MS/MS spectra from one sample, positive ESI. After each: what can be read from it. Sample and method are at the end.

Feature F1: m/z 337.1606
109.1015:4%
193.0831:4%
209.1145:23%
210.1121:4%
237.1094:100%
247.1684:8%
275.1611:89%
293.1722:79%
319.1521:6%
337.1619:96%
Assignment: Ion C16H26NaO6+, likely [M+Na]+ of C16H26O6; structure open. Eluted at 239 s.
Peak assignments: 109.1015 = C8H13+; 193.0831 = C9H14NaO3+; 209.1145 = C10H18NaO3+; 237.1094 = C11H18NaO4+; 275.1611 = C15H24NaO3+ loss of CH2O3; 293.1722 = C15H26NaO4+ loss of CO2; 319.1521 = C16H24NaO5+ loss of H2O; 337.1619 = C16H26NaO6+ (precursor)

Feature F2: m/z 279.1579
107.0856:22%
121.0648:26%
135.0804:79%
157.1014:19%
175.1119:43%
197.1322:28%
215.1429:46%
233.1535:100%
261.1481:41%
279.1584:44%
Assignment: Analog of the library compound (CC(C(=O)O)=C1CCC2(C)CCC(O)C(C)C2C1=O); mass difference +12.0000, +C. 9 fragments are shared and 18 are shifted. Ion C16H23O4+, neutral C16H22O4. The scaffold is a hypothesis. Eluted at 239 s.
Peak assignments: 107.0856 = C8H11+; 121.0648 = C8H9O+; 135.0804 = C9H11O+; 157.1014 = C12H13+; 175.1119 = C12H15O+; 197.1322 = C15H17+ loss of CH6O4; 215.1429 = C15H19O+ loss of CH2O2 + H2O; 233.1535 = C15H21O2+ loss of CH2O2; 261.1481 = C16H21O3+ loss of H2O; 279.1584 = C16H23O4+ (precursor)

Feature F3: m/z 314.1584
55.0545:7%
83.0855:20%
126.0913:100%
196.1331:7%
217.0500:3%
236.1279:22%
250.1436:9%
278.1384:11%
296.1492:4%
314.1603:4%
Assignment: The ion is C15H24NO6+. Likely class: Carboxylic acids and derivatives. Eluted at 241 s.
Peak assignments: 55.0545 = C4H7+; 83.0855 = C6H11+; 126.0913 = C7H12NO+; 196.1331 = C11H18NO2+; 236.1279 = C13H18NO3+ loss of C2H6O3; 250.1436 = C14H20NO3+ loss of CH2O2 + H2O; 278.1384 = C15H20NO4+ loss of 2 H2O; 314.1603 = C15H24NO6+ (precursor)

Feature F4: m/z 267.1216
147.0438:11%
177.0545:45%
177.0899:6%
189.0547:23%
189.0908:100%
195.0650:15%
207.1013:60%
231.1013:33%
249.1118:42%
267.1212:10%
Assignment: The ion is C14H19O5+. Eluted at 242 s.
Peak assignments: 147.0438 = C9H7O2+; 177.0545 = C10H9O3+ loss of C4H10O2; 189.0547 = C11H9O3+ loss of C3H10O2; 189.0908 = C12H13O2+ loss of C2H6O3; 195.0650 = C10H11O4+ loss of C4H8O; 207.1013 = C12H15O3+ loss of C2H4O2; 231.1013 = C14H15O3+ loss of 2 H2O; 249.1118 = C14H17O4+ loss of H2O; 267.1212 = C14H19O5+ (precursor)

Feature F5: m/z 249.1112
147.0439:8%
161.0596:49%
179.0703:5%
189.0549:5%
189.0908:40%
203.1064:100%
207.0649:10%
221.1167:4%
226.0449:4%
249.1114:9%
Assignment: The ion is C14H17O4+. Co-elutes with F4, which gives this ion as a fragment: possibly formed in the source. Eluted at 242 s.
Peak assignments: 147.0439 = C9H7O2+; 161.0596 = C10H9O2+ loss of C4H8O2; 179.0703 = C10H11O3+ loss of C4H6O; 189.0549 = C11H9O3+ loss of C3H8O; 189.0908 = C12H13O2+ loss of C2H4O2; 203.1064 = C13H15O2+ loss of CH2O2; 207.0649 = C11H11O4+ loss of C3H6; 221.1167 = C13H17O3+ loss of CO; 249.1114 = C14H17O4+ (precursor)

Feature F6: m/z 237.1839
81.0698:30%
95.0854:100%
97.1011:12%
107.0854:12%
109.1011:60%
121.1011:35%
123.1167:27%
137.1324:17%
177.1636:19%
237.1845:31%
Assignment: Ion C15H25O2+, likely [M+H]+ of C15H24O2; structure open. Eluted at 243 s.
Peak assignments: 81.0698 = C6H9+; 95.0854 = C7H11+; 97.1011 = C7H13+; 107.0854 = C8H11+; 109.1011 = C8H13+; 121.1011 = C9H13+; 123.1167 = C9H15+; 137.1324 = C10H17+; 177.1636 = C13H21+ loss of C2H4O2; 237.1845 = C15H25O2+ (precursor)

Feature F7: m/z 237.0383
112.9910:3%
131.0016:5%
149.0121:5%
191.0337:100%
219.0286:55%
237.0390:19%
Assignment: Ion C11H9O6+, likely [M+H]+ of C11H8O6; structure open. Eluted at 248 s.
Peak assignments: 191.0337 = C10H7O4+ loss of CH2O2; 219.0286 = C11H7O5+ loss of H2O; 237.0390 = C11H9O6+ (precursor)

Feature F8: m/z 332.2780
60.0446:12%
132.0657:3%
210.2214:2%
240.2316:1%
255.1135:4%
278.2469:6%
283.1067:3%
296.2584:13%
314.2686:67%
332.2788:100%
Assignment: Ion C18H38NO4+, likely [M+H]+ of C18H37NO4; structure open. Eluted at 251 s.
Chance of each structure for C18H37NO4 [M+H]+: 42% CCCCCCCCCCCCC(O)C1NC(CO)C(O)C1O; 3% batzellaside A, CCCCCCCCCCC(O)CC1CC(O)C(O)C(CO)N1; 55% none of these
Peak assignments: 60.0446 = C2H6NO+; 132.0657 = C5H10NO3+; 278.2469 = C18H32NO+ loss of 3 H2O; 296.2584 = C18H34NO2+ loss of 2 H2O; 314.2686 = C18H36NO3+ loss of H2O; 332.2788 = C18H38NO4+ (precursor)

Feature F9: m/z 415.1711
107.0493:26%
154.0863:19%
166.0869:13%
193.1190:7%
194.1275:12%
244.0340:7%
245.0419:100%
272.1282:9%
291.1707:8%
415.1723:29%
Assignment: Ion C21H28NaO7+, likely [M+Na]+ of C21H28O7; structure open. Eluted at 253 s.
Chance of each structure for C21H28O7 [M+Na]+: 12% COc1cc2ccc(=O)oc2c(OC)c1OCC=C(C)CCC(O)C(C)(C)O (in silico); 9% CC(=CCOc1c(CCC(=O)O)c(O)cc2occc12)CCC(O)C(C)(C)O; 8% Altissimacoumarin C, COc1cc2ccc(=O)oc2c(OC)c1OCC(O)C(C)(O)CCC=C(C)C; 71% none of these
Peak assignments: 107.0493 = C7H7O+; 193.1190 = C10H18NaO2+; 245.0419 = C11H10NaO5+; 291.1707 = C19H24NaO+; 415.1723 = C21H28NaO7+ (precursor)

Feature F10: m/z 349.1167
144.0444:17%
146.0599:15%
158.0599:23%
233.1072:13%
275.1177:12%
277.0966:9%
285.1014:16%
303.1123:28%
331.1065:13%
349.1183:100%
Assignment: The ion is C20H17N2O4+. Eluted at 254 s.
Peak assignments: 144.0444 = C9H6NO+; 146.0599 = C9H8NO+; 158.0599 = C10H8NO+; 233.1072 = C16H13N2+; 275.1177 = C18H15N2O+ loss of C2H2O3; 277.0966 = C17H13N2O2+ loss of C3H4O2; 285.1014 = C19H13N2O+ loss of CH2O2 + H2O; 303.1123 = C19H15N2O2+ loss of CH2O2; 331.1065 = C20H15N2O3+ loss of H2O; 349.1183 = C20H17N2O4+ (precursor)

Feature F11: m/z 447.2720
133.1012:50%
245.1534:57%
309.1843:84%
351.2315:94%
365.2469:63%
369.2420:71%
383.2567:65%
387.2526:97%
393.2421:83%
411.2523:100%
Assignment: The ion is C26H39O6+. Eluted at 257 s.
Peak assignments: 133.1012 = C10H13+; 245.1534 = C16H21O2+; 351.2315 = C24H31O2+ loss of C2H8O4; 365.2469 = C25H33O2+ loss of CH6O4; 369.2420 = C24H33O3+ loss of C2H6O3; 383.2567 = C25H35O3+ loss of CH2O2 + H2O; 387.2526 = C24H35O4+ loss of C2H4O2; 393.2421 = C26H33O3+ loss of 3 H2O; 411.2523 = C26H35O4+ loss of 2 H2O

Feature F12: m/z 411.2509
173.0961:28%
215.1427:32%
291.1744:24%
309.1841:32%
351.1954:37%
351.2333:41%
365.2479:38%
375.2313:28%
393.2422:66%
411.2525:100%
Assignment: The ion is C26H35O4+. Co-elutes with F11, which gives this ion as a fragment: possibly formed in the source. Eluted at 258 s.
Peak assignments: 173.0961 = C12H13O+; 215.1427 = C15H19O+; 291.1744 = C21H23O+; 309.1841 = C21H25O2+; 351.1954 = C23H27O3+ loss of C3H8O; 365.2479 = C25H33O2+ loss of CH2O2; 375.2313 = C26H31O2+ loss of 2 H2O; 393.2422 = C26H33O3+ loss of H2O; 411.2525 = C26H35O4+ (precursor)

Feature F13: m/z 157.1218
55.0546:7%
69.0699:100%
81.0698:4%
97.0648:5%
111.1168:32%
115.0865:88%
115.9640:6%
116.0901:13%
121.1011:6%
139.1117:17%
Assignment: Ion C9H17O2+, likely [M+H]+ of C9H16O2; structure open. Eluted at 259 s.
Chance of each structure for C9H16O2 [M+H]+: 5% Delta-nonalactone, CCCCC1CCCC(=O)O1; 4% 5-butan-2-yl-3-methyloxolan-2-one, CCC(C)C1CC(C)C(=O)O1; 4% 3-methyl-6-propyloxan-2-one, CCCC1CCC(C)C(=O)O1; 4% 7-ethyl-3-methyloxepan-2-one, CCC1CCCC(C)C(=O)O1; 83% none of these
Peak assignments: 55.0546 = C4H7+; 69.0699 = C5H9+ loss of C4H8O2; 81.0698 = C6H9+ loss of C3H8O2; 97.0648 = C6H9O+ loss of C3H8O; 111.1168 = C8H15+ loss of CH2O2; 121.1011 = C9H13+ loss of 2 H2O; 139.1117 = C9H15O+ loss of H2O

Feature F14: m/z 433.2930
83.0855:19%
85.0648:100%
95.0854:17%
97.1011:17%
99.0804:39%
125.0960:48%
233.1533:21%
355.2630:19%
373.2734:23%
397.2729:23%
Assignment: The ion is C26H41O5+. Eluted at 259 s.
Peak assignments: 83.0855 = C6H11+; 85.0648 = C5H9O+; 95.0854 = C7H11+; 97.1011 = C7H13+; 99.0804 = C6H11O+; 125.0960 = C8H13O+; 233.1533 = C15H21O2+; 355.2630 = C24H35O2+ loss of C2H6O3; 373.2734 = C24H37O3+ loss of C2H4O2; 397.2729 = C26H37O3+ loss of 2 H2O

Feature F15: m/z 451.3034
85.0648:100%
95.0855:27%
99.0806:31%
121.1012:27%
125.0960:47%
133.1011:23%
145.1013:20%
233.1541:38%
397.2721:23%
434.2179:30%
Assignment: The ion is C26H43O6+. Eluted at 260 s.
Peak assignments: 85.0648 = C5H9O+; 95.0855 = C7H11+; 99.0806 = C6H11O+; 121.1012 = C9H13+; 125.0960 = C8H13O+; 133.1011 = C10H13+; 145.1013 = C11H13+; 233.1541 = C15H21O2+; 397.2721 = C26H37O3+ loss of 3 H2O

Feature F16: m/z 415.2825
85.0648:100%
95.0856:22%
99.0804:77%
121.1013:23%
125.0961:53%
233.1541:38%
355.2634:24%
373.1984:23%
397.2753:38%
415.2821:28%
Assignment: The ion is C26H39O4+. Eluted at 260 s.
Peak assignments: 85.0648 = C5H9O+; 95.0856 = C7H11+; 99.0804 = C6H11O+; 121.1013 = C9H13+; 125.0961 = C8H13O+; 233.1541 = C15H21O2+; 355.2634 = C24H35O2+ loss of C2H4O2; 415.2821 = C26H39O4+ (precursor)

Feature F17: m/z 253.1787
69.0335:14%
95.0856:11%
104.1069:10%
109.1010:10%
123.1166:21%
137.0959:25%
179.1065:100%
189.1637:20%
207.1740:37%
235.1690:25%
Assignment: Ion C15H25O3+, likely [M+H]+ of C15H24O3; structure open. Eluted at 261 s.
Peak assignments: 69.0335 = C4H5O+; 95.0856 = C7H11+; 109.1010 = C8H13+; 123.1166 = C9H15+; 137.0959 = C9H13O+; 179.1065 = C11H15O2+ loss of C4H10O; 189.1637 = C14H21+ loss of CH2O2 + H2O; 207.1740 = C14H23O+ loss of CH2O2; 235.1690 = C15H23O2+ loss of H2O

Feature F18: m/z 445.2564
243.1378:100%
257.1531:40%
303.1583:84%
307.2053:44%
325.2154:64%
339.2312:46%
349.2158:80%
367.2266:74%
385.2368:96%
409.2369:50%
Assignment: The ion is C26H37O6+. Eluted at 262 s.
Peak assignments: 243.1378 = C16H19O2+; 257.1531 = C17H21O2+; 303.1583 = C18H23O4+; 307.2053 = C22H27O+; 325.2154 = C22H29O2+; 339.2312 = C23H31O2+; 349.2158 = C24H29O2+ loss of C2H8O4; 367.2266 = C24H31O3+ loss of C2H6O3; 385.2368 = C24H33O4+ loss of C2H4O2; 409.2369 = C26H33O4+ loss of 2 H2O

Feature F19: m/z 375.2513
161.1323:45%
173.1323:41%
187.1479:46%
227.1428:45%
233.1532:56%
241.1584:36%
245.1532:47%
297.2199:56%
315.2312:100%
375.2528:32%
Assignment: The ion is C23H35O4+. Eluted at 262 s.
Peak assignments: 161.1323 = C12H17+; 173.1323 = C13H17+; 187.1479 = C14H19+; 227.1428 = C16H19O+; 233.1532 = C15H21O2+; 241.1584 = C17H21O+; 245.1532 = C16H21O2+; 297.2199 = C21H29O+ loss of C2H6O3; 315.2312 = C21H31O2+ loss of C2H4O2; 375.2528 = C23H35O4+ (precursor)

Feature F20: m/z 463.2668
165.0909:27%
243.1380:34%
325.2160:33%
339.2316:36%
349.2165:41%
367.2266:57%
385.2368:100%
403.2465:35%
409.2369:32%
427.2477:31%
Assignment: The ion is C26H39O7+. Eluted at 262 s.
Peak assignments: 165.0909 = C10H13O2+; 243.1380 = C16H19O2+; 325.2160 = C22H29O2+; 339.2316 = C23H31O2+; 349.2165 = C24H29O2+; 367.2266 = C24H31O3+ loss of C2H8O4; 385.2368 = C24H33O4+ loss of C2H6O3; 403.2465 = C24H35O5+ loss of C2H4O2; 409.2369 = C26H33O4+ loss of 3 H2O; 427.2477 = C26H35O5+ loss of 2 H2O

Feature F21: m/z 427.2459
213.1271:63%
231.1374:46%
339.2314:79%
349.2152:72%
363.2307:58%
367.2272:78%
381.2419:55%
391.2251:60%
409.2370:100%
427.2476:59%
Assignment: The ion is C26H35O5+. Eluted at 263 s.
Peak assignments: 213.1271 = C15H17O+; 231.1374 = C15H19O2+; 339.2314 = C23H31O2+ loss of C3H4O3; 349.2152 = C24H29O2+ loss of C2H6O3; 363.2307 = C25H31O2+ loss of CH2O2 + H2O; 367.2272 = C24H31O3+ loss of C2H4O2; 381.2419 = C25H33O3+ loss of CH2O2; 391.2251 = C26H31O3+ loss of 2 H2O; 409.2370 = C26H33O4+ loss of H2O; 427.2476 = C26H35O5+ (precursor)

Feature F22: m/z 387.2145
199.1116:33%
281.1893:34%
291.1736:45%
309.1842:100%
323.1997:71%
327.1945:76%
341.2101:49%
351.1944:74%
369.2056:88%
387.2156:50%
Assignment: The ion is C23H31O5+. Eluted at 263 s.
Peak assignments: 199.1116 = C14H15O+; 281.1893 = C20H25O+; 291.1736 = C21H23O+ loss of C2H8O4; 309.1842 = C21H25O2+ loss of C2H6O3; 323.1997 = C22H27O2+ loss of CH2O2 + H2O; 327.1945 = C21H27O3+ loss of C2H4O2; 341.2101 = C22H29O3+ loss of CH2O2; 351.1944 = C23H27O3+ loss of 2 H2O; 369.2056 = C23H29O4+ loss of H2O; 387.2156 = C23H31O5+ (precursor)

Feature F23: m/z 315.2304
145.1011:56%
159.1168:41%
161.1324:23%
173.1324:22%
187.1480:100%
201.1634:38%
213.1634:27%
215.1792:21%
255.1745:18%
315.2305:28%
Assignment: The ion is C21H31O2+. Co-elutes with F19, which gives this ion as a fragment: possibly formed in the source. Eluted at 263 s.
Peak assignments: 145.1011 = C11H13+; 159.1168 = C12H15+; 161.1324 = C12H17+; 173.1324 = C13H17+; 187.1480 = C14H19+; 201.1634 = C15H21+; 213.1634 = C16H21+; 215.1792 = C16H23+; 255.1745 = C18H23O+ loss of C3H8O; 315.2305 = C21H31O2+ (precursor)

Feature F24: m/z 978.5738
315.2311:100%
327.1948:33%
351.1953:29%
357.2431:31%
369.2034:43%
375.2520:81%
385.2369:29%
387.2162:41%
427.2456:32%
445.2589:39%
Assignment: No confident match or formula. Eluted at 263 s.

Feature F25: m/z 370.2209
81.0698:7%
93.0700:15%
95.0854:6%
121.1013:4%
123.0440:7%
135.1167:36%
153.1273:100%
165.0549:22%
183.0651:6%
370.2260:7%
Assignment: Ion C19H32NO6+, likely [M+NH4]+ of C19H28O6; structure open. Eluted at 266 s.
Chance of each structure for C19H28O6 [M+NH4]+: 12% CC(=CCOC(=O)CCc1ccc(O)c(O)c1)CCC(O)C(C)(C)O (in silico); 88% none of these
Peak assignments: 81.0698 = C6H9+; 93.0700 = C7H9+; 95.0854 = C7H11+; 121.1013 = C9H13+; 123.0440 = C7H7O2+; 135.1167 = C10H15+; 153.1273 = C10H17O+; 165.0549 = C9H9O3+; 183.0651 = C9H11O4+; 370.2260 = C19H32NO6+ (precursor)

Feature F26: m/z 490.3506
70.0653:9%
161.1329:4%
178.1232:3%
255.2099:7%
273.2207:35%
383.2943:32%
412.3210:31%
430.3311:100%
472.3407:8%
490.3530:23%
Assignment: The ion is C29H48NO5+. Likely class: Steroids and steroid derivatives. Eluted at 276 s.
Peak assignments: 70.0653 = C4H8N+; 255.2099 = C19H27+; 273.2207 = C19H29O+; 383.2943 = C26H39O2+; 412.3210 = C27H42NO2+ loss of C2H6O3; 430.3311 = C27H44NO3+ loss of C2H4O2; 472.3407 = C29H46NO4+ loss of H2O; 490.3530 = C29H48NO5+ (precursor)

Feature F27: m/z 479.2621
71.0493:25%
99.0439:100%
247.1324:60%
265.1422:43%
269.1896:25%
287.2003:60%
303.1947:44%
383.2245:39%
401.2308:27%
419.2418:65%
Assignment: The ion is C26H39O8+. Eluted at 276 s.
Peak assignments: 71.0493 = C4H7O+; 99.0439 = C5H7O2+; 247.1324 = C15H19O3+; 265.1422 = C15H21O4+; 269.1896 = C19H25O+; 287.2003 = C19H27O2+; 303.1947 = C19H27O3+; 401.2308 = C24H33O5+ loss of C2H6O3; 419.2418 = C24H35O6+ loss of C2H4O2

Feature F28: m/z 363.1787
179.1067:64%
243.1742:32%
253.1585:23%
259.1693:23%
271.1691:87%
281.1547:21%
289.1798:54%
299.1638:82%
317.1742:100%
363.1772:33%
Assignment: Ion C20H27O6+, likely [M+H]+ of C20H26O6; structure open. Eluted at 279 s.
Peak assignments: 179.1067 = C11H15O2+; 243.1742 = C17H23O+; 253.1585 = C18H21O+; 259.1693 = C17H23O2+; 271.1691 = C18H23O2+ loss of C2H4O4; 289.1798 = C18H25O3+ loss of C2H2O3; 299.1638 = C19H23O3+ loss of CH2O2 + H2O; 317.1742 = C19H25O4+ loss of CH2O2; 363.1772 = C20H27O6+ (precursor)

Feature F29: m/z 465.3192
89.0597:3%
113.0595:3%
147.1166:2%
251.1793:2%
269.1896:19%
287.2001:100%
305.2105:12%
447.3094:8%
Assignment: The ion is C27H45O6+. Likely class: Steroids and steroid derivatives. Eluted at 280 s.
Peak assignments: 287.2001 = C19H27O2+; 305.2105 = C19H29O3+; 447.3094 = C27H43O5+ loss of H2O

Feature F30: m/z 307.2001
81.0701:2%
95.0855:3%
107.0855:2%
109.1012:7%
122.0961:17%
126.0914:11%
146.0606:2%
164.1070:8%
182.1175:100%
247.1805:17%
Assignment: Tentative composition C17H27N2O3+. Eluted at 281 s.
Peak assignments: 109.1012 = C8H13+; 122.0961 = C8H12N+; 126.0914 = C7H12NO+; 164.1070 = C10H14NO+; 182.1175 = C10H16NO2+; 247.1805 = C15H23N2O+ loss of C2H4O2

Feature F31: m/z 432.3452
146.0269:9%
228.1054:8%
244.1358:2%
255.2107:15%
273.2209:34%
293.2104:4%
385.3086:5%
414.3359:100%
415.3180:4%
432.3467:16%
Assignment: Ion C27H46NO3+, likely [M+H]+ of C27H45NO3; structure open. Eluted at 282 s.
Chance of each structure for C27H45NO3 [M+H]+: 10% CC1CNC2(OC3CC4C5CCC6CC(O)CCC6(C)C5CCC4(C)C3C2C)C(O)C1; 90% none of these
Peak assignments: 255.2107 = C19H27+; 273.2209 = C19H29O+; 293.2104 = C18H29O3+; 385.3086 = C26H41O2+ loss of CH5NO; 414.3359 = C27H44NO2+ loss of H2O; 432.3467 = C27H46NO3+ (precursor)

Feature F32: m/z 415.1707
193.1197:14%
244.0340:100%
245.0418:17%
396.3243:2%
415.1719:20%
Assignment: Ion C21H28NaO7+, likely [M+Na]+ of C21H28O7; structure open. Likely class: Coumarins and derivatives. Eluted at 285 s.
Chance of each structure for C21H28O7 [M+Na]+: 14% CC(=CCOc1c(CCC(=O)O)c(O)cc2occc12)CCC(O)C(C)(C)O; 12% COc1cc2ccc(=O)oc2c(OC)c1OCC=C(C)CCC(O)C(C)(C)O (in silico); 5% Altissimacoumarin C, COc1cc2ccc(=O)oc2c(OC)c1OCC(O)C(C)(O)CCC=C(C)C; 69% none of these
Peak assignments: 193.1197 = C10H18NaO2+; 244.0340 = C11H9NaO5+•; 245.0418 = C11H10NaO5+; 415.1719 = C21H28NaO7+ (precursor)

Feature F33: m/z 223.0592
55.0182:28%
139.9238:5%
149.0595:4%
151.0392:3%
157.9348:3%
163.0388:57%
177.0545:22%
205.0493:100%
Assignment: Ion C11H11O5+, likely [M+H]+ of C11H10O5; structure open. Eluted at 285 s.
Peak assignments: 55.0182 = C3H3O+; 149.0595 = C9H9O2+ loss of C2H2O3; 163.0388 = C9H7O3+ loss of C2H4O2; 177.0545 = C10H9O3+ loss of CH2O2; 205.0493 = C11H9O4+ loss of H2O

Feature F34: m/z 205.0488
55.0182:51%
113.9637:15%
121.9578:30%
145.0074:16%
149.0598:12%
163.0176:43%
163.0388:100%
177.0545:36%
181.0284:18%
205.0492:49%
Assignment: The ion is C11H9O4+. Eluted at 286 s.
Peak assignments: 55.0182 = C3H3O+; 149.0598 = C9H9O2+ loss of C2O2; 163.0388 = C9H7O3+ loss of C2H2O; 177.0545 = C10H9O3+ loss of CO; 205.0492 = C11H9O4+ (precursor)

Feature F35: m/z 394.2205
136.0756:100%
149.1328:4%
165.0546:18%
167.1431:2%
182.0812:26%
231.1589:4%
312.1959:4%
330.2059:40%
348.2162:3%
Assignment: Ion C21H32NO6+, likely [M+H]+ of C21H31NO6; structure open. Likely class: Carboxylic acids and derivatives. Eluted at 286 s.
Chance of each structure for C21H31NO6 [M+H]+: 19% O=C(O)CCCCCCCCCCC(=O)NC(Cc1ccc(O)cc1)C(=O)O (in silico); 81% none of these
Peak assignments: 136.0756 = C8H10NO+; 165.0546 = C9H9O3+; 182.0812 = C9H12NO3+; 312.1959 = C20H26NO2+ loss of CH6O4; 330.2059 = C20H28NO3+ loss of CH2O2 + H2O

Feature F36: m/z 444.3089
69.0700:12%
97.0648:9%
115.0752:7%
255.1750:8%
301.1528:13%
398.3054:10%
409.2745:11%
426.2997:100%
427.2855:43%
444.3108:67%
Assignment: The ion is C27H42NO4+. Eluted at 291 s.
Peak assignments: 69.0700 = C5H9+; 97.0648 = C6H9O+; 115.0752 = C6H11O2+; 255.1750 = C18H23O+; 398.3054 = C26H40NO2+ loss of CH2O2; 409.2745 = C27H37O3+ loss of H2O + NH3; 426.2997 = C27H40NO3+ loss of H2O; 427.2855 = C27H39O4+ loss of NH3; 444.3108 = C27H42NO4+ (precursor)

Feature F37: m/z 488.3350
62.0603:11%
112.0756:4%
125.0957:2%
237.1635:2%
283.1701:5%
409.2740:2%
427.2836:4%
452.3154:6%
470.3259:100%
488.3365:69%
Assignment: The ion is C29H46NO5+. Eluted at 291 s.
Peak assignments: 62.0603 = C2H8NO+; 283.1701 = C19H23O2+; 452.3154 = C29H42NO3+ loss of 2 H2O; 470.3259 = C29H44NO4+ loss of H2O; 488.3365 = C29H46NO5+ (precursor)

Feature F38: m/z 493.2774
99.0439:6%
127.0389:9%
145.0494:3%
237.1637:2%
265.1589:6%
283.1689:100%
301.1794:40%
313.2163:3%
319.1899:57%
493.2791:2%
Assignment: The ion is C27H41O8+. Likely class: Steroids and steroid derivatives. Eluted at 296 s.
Peak assignments: 99.0439 = C5H7O2+; 127.0389 = C6H7O3+; 265.1589 = C19H21O+; 283.1689 = C19H23O2+; 301.1794 = C19H25O3+; 319.1899 = C19H27O4+; 493.2791 = C27H41O8+ (precursor)

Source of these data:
Species: Pan troglodytes
Acquired on: Q Exactive
Method: LC-MS/MS, Q Exactive, DDA
Extract: 50% methanol
Material: feces
Data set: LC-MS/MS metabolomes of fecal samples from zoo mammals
